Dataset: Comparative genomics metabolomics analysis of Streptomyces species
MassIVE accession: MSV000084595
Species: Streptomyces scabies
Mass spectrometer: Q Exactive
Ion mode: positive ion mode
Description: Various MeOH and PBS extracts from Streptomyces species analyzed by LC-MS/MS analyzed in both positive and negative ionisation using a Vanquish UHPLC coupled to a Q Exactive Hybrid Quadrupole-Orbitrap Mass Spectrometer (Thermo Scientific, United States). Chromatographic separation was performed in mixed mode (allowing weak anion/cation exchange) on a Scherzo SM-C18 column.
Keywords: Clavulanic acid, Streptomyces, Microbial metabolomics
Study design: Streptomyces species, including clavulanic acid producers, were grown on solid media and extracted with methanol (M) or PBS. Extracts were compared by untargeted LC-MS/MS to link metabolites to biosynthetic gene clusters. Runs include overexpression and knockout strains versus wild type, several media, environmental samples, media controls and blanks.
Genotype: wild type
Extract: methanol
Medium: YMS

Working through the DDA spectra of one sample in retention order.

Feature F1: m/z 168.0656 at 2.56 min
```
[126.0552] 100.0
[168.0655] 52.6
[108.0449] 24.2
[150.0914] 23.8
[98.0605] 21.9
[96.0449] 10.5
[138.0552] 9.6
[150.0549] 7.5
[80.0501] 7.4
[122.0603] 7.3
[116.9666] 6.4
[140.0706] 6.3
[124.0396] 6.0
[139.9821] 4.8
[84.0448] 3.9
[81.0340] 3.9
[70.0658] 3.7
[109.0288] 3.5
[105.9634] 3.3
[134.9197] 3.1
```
Ion formula C8H10NO3+; adduct and structure open. Confidence 0.99.

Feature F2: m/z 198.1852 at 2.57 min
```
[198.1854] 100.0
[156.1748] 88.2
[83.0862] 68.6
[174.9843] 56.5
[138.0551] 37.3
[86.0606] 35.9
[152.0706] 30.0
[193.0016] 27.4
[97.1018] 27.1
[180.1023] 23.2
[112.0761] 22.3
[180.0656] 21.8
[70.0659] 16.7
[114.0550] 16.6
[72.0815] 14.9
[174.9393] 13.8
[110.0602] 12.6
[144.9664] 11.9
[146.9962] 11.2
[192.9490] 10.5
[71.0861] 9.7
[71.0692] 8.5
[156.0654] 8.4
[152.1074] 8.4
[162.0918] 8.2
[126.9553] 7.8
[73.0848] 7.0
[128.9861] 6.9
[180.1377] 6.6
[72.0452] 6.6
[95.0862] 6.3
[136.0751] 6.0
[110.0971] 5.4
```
Ion formula C12H24NO+; adduct and structure open. Confidence 1.00.
Structure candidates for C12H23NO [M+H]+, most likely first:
0.30 N-[(E)-dec-2-enyl]acetamide, CCCCCCCC=CCNC(C)=O
0.70 other

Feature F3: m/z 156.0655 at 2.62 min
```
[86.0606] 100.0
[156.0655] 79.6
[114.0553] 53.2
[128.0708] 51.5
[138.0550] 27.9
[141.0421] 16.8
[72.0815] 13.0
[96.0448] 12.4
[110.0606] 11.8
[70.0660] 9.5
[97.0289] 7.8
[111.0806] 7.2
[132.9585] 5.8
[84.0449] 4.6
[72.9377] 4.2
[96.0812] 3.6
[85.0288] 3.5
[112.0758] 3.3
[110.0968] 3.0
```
Ion formula C7H10NO3+; adduct and structure open. Confidence 1.00.
Structure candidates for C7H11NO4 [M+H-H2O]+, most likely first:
0.30 Oxaceprol, CC(=O)N1CC(O)CC1C(=O)O
0.70 other

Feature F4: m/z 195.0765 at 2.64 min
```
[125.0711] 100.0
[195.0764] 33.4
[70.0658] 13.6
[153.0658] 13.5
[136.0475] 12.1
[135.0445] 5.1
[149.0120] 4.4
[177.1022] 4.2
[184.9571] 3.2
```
Ion formula C9H11N2O3+; adduct and structure open. Confidence 0.98.
Structure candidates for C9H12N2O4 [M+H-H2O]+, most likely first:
0.37 O=C(O)CC1NC(=O)C2CCCN2C1=O
0.63 other

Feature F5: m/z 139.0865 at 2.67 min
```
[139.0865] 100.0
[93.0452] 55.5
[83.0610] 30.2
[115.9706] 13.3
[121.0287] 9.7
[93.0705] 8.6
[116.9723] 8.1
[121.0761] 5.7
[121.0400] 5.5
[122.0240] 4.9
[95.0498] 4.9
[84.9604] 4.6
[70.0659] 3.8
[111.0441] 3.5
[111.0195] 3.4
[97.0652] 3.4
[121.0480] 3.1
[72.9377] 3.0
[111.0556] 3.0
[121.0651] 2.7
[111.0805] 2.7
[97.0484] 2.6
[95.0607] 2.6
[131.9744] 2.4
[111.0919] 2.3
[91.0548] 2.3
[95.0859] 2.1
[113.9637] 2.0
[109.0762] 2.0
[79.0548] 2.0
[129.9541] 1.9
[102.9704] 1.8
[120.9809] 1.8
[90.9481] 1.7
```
Ion formula C7H11N2O+; adduct and structure open. Confidence 0.99.

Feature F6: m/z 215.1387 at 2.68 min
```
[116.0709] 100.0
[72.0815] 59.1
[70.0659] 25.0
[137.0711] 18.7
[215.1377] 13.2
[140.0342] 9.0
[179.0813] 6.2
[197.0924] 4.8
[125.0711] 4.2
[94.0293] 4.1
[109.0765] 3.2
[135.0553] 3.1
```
Likely formula C10H18N2O3 ([M+H]+, ion C10H19N2O3+). Class: Carboxylic acids and derivatives. Confidence 0.99.

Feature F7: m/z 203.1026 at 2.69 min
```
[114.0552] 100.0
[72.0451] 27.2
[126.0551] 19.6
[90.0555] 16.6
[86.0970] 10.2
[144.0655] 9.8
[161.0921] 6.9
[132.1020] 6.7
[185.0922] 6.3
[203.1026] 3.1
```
Likely formula C8H14N2O4 ([M+H]+, ion C8H15N2O4+). Confidence 0.94.
Structure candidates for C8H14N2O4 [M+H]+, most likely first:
0.48 3-(3-acetamidopropanoylamino)propanoic acid, CC(=O)NCCC(=O)NCCC(=O)O
0.52 other

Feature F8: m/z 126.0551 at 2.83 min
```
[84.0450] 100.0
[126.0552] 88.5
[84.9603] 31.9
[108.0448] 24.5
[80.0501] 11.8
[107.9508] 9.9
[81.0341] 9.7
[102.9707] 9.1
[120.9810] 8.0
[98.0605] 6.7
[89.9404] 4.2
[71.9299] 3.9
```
Ion formula C6H8NO2+; adduct and structure open. Confidence 0.95.
